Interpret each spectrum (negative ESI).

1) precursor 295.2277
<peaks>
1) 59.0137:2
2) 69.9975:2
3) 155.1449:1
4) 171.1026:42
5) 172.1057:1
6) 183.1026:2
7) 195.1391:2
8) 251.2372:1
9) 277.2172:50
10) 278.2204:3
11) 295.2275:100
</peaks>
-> C18H32O3, seen as [M-H]-: FA 18:2;O. Compound class: fatty acid. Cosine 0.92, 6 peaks. Energy setting: 27.5.
Assigned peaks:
  59.0137 C2H3O2-
  171.1026 C9H15O3-
  277.2172 C18H29O2- (loss of H2O)
  295.2275 C18H31O3- precursor

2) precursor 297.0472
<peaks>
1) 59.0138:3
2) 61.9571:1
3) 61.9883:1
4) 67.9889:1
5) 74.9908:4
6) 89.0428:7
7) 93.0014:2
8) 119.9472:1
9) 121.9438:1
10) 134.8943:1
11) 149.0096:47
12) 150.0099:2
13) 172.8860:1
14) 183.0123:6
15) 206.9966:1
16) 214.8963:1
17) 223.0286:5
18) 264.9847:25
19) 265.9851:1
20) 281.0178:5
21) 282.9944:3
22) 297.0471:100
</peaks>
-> Not annotated. Energy setting: 27.5.

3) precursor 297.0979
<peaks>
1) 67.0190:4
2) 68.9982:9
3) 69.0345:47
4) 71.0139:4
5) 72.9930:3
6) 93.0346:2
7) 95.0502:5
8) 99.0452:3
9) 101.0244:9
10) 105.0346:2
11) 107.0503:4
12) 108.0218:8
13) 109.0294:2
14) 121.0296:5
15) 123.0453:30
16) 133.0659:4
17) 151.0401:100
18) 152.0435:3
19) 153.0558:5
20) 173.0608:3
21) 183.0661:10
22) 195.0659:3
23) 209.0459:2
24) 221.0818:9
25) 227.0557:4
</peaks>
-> C14H17O7-; most likely C14H18O7 as [M-H]-. No structure assigned. Energy setting: 27.5.
Assigned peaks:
  67.0190 C4H3O-
  68.9982 C3HO2-
  69.0345 C4H5O-
  95.0502 C6H7O-
  101.0244 C4H5O3-
  107.0503 C7H7O-
  121.0296 C7H5O2-
  123.0453 C7H7O2-
  133.0659 C9H9O-
  151.0401 C8H7O3-
  153.0558 C8H9O3-
  183.0661 C9H11O4-
  221.0818 C12H13O4- (loss of C2H4O3)
  227.0557 C10H11O6- (loss of C4H6O)

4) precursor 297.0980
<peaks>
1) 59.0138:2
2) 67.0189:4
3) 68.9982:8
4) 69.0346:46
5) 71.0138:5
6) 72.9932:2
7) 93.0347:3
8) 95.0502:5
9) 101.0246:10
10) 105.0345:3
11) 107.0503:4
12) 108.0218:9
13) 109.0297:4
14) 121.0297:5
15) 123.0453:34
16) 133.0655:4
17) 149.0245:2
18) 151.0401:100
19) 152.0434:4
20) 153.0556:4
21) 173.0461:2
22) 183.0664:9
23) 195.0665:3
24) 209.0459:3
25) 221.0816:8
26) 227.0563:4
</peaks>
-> C14H17O7-; most likely C14H18O7 as [M-H]-. No structure assigned. Energy setting: 27.5.
Assigned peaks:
  68.9982 C3HO2-
  69.0346 C4H5O-
  71.0138 C3H3O2-
  95.0502 C6H7O-
  101.0246 C4H5O3-
  107.0503 C7H7O-
  109.0297 C6H5O2-
  121.0297 C7H5O2-
  123.0453 C7H7O2-
  151.0401 C8H7O3-
  183.0664 C9H11O4-
  221.0816 C12H13O4- (loss of C2H4O3)

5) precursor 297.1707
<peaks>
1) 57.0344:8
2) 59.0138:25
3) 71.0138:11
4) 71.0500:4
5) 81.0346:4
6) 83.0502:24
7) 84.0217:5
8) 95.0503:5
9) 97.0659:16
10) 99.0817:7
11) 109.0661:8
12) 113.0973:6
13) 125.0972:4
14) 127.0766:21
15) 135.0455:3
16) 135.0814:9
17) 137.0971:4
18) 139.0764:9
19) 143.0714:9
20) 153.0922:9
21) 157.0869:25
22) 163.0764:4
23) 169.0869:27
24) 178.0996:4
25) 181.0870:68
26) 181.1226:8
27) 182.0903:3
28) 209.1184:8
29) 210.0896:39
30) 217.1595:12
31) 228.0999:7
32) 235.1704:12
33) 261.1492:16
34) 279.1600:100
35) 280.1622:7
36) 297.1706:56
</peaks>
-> C16H25O5-; most likely C16H26O5 as [M-H]-. No structure assigned. Energy setting: 27.5.
Assigned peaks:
  57.0344 C3H5O-
  59.0138 C2H3O2-
  71.0138 C3H3O2-
  71.0500 C4H7O-
  83.0502 C5H7O-
  95.0503 C6H7O-
  97.0659 C6H9O-
  99.0817 C6H11O-
  109.0661 C7H9O-
  113.0973 C7H13O-
  125.0972 C8H13O-
  127.0766 C7H11O2-
  135.0814 C9H11O-
  137.0971 C9H13O-
  139.0764 C8H11O2-
  143.0714 C7H11O3-
  153.0922 C9H13O2-
  157.0869 C8H13O3-
  169.0869 C9H13O3-
  181.0870 C10H13O3-
  209.1184 C12H17O3- (loss of C4H8O2)
  210.0896 C11H14O4-•
  217.1595 C15H21O- (loss of CH4O4)
  235.1704 C15H23O2- (loss of CH2O3)
  261.1492 C16H21O3- (loss of 2 H2O)
  279.1600 C16H23O4- (loss of H2O)
  297.1706 C16H25O5- precursor

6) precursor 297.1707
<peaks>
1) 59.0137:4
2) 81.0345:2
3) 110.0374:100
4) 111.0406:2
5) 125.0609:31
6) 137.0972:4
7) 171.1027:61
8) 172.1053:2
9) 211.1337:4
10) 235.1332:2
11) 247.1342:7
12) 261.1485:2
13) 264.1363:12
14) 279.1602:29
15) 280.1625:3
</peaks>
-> The ion is C16H25O5-. Energy setting: 27.5.
Assigned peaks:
  110.0374 C6H6O2-•
  125.0609 C7H9O2-
  137.0972 C9H13O-
  171.1027 C9H15O3-
  247.1342 C15H19O3- (loss of CH6O2)
  264.1363 C15H20O4-•
  279.1602 C16H23O4- (loss of H2O)

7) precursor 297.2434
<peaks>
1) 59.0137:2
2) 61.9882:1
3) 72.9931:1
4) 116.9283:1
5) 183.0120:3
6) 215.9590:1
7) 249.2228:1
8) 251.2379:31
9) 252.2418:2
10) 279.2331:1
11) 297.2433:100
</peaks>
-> The ion is C18H33O3-. Likely class: Fatty Acyls. Energy setting: 27.5.
Assigned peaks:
  59.0137 C2H3O2-
  251.2379 C17H31O- (loss of CH2O2)
  279.2331 C18H31O2- (loss of H2O)
  297.2433 C18H33O3- precursor

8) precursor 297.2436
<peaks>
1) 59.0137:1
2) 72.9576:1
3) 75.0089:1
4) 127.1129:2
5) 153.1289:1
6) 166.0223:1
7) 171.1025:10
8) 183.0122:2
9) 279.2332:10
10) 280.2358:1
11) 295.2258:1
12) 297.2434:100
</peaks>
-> The ion is C18H33O3-. Likely class: Fatty Acyls. Energy setting: 27.5.
Assigned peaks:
  59.0137 C2H3O2-
  75.0089 C2H3O3-
  127.1129 C8H15O-
  153.1289 C10H17O-
  171.1025 C9H15O3-
  279.2332 C18H31O2- (loss of H2O)
  297.2434 C18H33O3- precursor

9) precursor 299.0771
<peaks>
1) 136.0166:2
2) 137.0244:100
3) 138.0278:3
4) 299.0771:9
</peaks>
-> C13H15O8-; most likely C13H16O8 as [M-H]-. No structure assigned. Energy setting: 27.5.
Assigned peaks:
  137.0244 C7H5O3-
  299.0771 C13H15O8- precursor

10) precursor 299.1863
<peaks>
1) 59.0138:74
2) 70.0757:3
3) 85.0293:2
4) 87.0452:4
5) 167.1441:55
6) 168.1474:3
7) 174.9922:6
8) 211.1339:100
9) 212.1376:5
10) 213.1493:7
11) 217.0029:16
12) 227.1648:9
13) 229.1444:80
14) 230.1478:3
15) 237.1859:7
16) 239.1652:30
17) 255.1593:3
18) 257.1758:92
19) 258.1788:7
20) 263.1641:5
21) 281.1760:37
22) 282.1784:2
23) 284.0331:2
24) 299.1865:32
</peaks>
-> The ion is C16H27O5-. Energy setting: 27.5.
Assigned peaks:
  59.0138 C2H3O2-
  167.1441 C11H19O-
  211.1339 C12H19O3- (loss of C4H8O2)
  213.1493 C12H21O3- (loss of C4H6O2)
  227.1648 C13H23O3- (loss of C3H4O2)
  229.1444 C12H21O4- (loss of C4H6O)
  237.1859 C15H25O2- (loss of CH2O3)
  239.1652 C14H23O3- (loss of C2H4O2)
  257.1758 C14H25O4- (loss of C2H2O)
  281.1760 C16H25O4- (loss of H2O)
  299.1865 C16H27O5- precursor

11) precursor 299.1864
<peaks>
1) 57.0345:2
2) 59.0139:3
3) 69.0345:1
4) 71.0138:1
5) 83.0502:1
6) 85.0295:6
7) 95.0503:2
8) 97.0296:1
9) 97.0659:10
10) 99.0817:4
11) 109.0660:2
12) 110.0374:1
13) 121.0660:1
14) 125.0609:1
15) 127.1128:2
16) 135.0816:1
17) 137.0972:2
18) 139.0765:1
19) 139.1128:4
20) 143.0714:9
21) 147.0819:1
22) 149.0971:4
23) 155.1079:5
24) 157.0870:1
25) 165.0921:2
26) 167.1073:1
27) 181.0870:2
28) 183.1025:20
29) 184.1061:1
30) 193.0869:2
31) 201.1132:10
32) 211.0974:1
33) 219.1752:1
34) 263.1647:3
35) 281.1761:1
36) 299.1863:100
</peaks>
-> The ion is C16H27O5-. Likely class: Fatty Acyls. Energy setting: 27.5.
Assigned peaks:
  57.0345 C3H5O-
  59.0139 C2H3O2-
  69.0345 C4H5O-
  71.0138 C3H3O2-
  83.0502 C5H7O-
  85.0295 C4H5O2-
  95.0503 C6H7O-
  97.0296 C5H5O2-
  97.0659 C6H9O-
  99.0817 C6H11O-
  109.0660 C7H9O-
  121.0660 C8H9O-
  125.0609 C7H9O2-
  127.1128 C8H15O-
  137.0972 C9H13O-
  139.0765 C8H11O2-
  139.1128 C9H15O-
  143.0714 C7H11O3-
  147.0819 C10H11O-
  149.0971 C10H13O-
  155.1079 C9H15O2-
  157.0870 C8H13O3-
  165.0921 C10H13O2-
  167.1073 C10H15O2-
  181.0870 C10H13O3-
  183.1025 C10H15O3-
  201.1132 C10H17O4- (loss of C6H10O)
  211.0974 C11H15O4- (loss of C5H12O)
  219.1752 C15H23O- (loss of CH4O4)
  281.1761 C16H25O4- (loss of H2O)
  299.1863 C16H27O5- precursor

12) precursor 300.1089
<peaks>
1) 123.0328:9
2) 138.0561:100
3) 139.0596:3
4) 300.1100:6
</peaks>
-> C13H18NO7-; most likely C13H19NO7 as [M-H]-. No structure assigned. Energy setting: 27.5.
Assigned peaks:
  138.0561 C7H8NO2-
  300.1100 C13H18NO7- precursor
Chance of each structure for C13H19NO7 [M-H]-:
  CCC1=C(C)C(=O)N(C2OC(CO)C(O)C(O)C2O)C1=O: 0.33
  none of these: 0.67

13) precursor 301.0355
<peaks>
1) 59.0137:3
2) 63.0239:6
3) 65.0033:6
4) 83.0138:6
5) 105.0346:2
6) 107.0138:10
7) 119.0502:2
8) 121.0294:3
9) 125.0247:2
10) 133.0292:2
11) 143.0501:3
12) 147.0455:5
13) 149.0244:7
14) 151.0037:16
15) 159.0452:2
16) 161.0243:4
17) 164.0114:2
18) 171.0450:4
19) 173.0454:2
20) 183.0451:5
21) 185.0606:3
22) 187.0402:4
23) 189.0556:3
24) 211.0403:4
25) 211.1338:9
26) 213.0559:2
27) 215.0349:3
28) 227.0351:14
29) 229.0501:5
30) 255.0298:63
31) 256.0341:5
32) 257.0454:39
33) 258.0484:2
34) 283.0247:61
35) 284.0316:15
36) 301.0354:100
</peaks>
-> The ion is C15H9O7-. Energy setting: 27.5.
Assigned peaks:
  63.0239 C5H3-
  65.0033 C4HO-
  83.0138 C4H3O2-
  121.0294 C7H5O2-
  149.0244 C8H5O3-
  161.0243 C9H5O3-
  171.0450 C11H7O2-
  183.0451 C12H7O2-
  185.0606 C12H9O2-
  187.0402 C11H7O3-
  211.0403 C13H7O3- (loss of C2H2O4)
  215.0349 C12H7O4- (loss of C3H2O3)
  227.0351 C13H7O4- (loss of C2H2O3)
  257.0454 C14H9O5- (loss of CO2)
  301.0354 C15H9O7- precursor

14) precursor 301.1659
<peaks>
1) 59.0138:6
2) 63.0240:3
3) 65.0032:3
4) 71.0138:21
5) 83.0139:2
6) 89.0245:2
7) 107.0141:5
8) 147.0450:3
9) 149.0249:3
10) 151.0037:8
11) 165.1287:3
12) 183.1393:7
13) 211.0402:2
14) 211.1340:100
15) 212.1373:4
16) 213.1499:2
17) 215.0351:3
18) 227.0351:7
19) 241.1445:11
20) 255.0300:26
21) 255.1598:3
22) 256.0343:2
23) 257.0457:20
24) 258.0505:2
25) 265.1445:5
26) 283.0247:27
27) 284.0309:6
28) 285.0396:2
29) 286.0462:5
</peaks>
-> The ion is C15H25O6-. Energy setting: 27.5.
Assigned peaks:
  59.0138 C2H3O2-
  71.0138 C3H3O2-
  183.1393 C11H19O2-
  211.1340 C12H19O3- (loss of C3H6O3)
  241.1445 C13H21O4- (loss of C2H4O2)
  265.1445 C15H21O4- (loss of 2 H2O)

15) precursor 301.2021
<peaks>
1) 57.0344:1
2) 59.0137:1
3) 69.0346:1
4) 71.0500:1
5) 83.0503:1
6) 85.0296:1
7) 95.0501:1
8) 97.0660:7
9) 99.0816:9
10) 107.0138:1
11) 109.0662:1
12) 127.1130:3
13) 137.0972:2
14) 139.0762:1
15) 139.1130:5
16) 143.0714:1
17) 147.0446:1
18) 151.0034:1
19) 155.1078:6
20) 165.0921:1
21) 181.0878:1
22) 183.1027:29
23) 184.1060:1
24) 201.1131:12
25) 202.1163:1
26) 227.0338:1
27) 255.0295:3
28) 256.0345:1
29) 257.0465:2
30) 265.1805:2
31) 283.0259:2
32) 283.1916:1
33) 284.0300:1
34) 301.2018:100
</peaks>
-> The ion is C16H29O5-. Likely class: Fatty Acyls. Energy setting: 27.5.
Assigned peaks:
  57.0344 C3H5O-
  59.0137 C2H3O2-
  97.0660 C6H9O-
  99.0816 C6H11O-
  127.1130 C8H15O-
  137.0972 C9H13O-
  139.1130 C9H15O-
  143.0714 C7H11O3-
  155.1078 C9H15O2-
  183.1027 C10H15O3-
  201.1131 C10H17O4-
  265.1805 C16H25O3- (loss of 2 H2O)
  301.2018 C16H29O5- precursor

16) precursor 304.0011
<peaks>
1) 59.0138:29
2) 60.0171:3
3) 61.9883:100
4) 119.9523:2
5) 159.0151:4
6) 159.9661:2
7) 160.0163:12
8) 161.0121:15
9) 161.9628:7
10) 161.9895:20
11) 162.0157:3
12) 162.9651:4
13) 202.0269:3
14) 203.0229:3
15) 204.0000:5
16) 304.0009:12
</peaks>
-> Unassigned. Energy setting: 27.5.

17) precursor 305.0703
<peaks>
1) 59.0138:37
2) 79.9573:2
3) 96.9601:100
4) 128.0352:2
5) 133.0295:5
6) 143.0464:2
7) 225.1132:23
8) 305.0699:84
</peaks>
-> C12H17O7S-; most likely C12H18O7S as [M-H]-. No structure assigned. Energy setting: 27.5.
Assigned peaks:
  59.0138 C2H3O2-
  96.9601 HO4S-
  133.0295 C8H5O2-
  225.1132 C12H17O4- (loss of SO3)
  305.0699 C12H17O7S- precursor
Chance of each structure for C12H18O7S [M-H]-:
  Sulfo jasmonate, O=C(O)CC1CCC(=O)C1CC=CCCOS(=O)(=O)O: 0.30
  CC(C=CCC1C(=O)CCC1CC(=O)O)OS(=O)(=O)O: 0.07
  none of these: 0.63

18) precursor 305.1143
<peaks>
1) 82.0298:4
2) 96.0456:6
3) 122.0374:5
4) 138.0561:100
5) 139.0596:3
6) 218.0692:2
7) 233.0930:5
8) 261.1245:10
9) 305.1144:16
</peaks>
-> C15H17N2O5-; most likely C15H18N2O5 as [M-H]-. No structure assigned. Energy setting: 27.5.
Assigned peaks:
  96.0456 C5H6NO-
  138.0561 C7H8NO2-
  233.0930 C12H13N2O3- (loss of C3H4O2)
  261.1245 C14H17N2O3- (loss of CO2)
  305.1144 C15H17N2O5- precursor
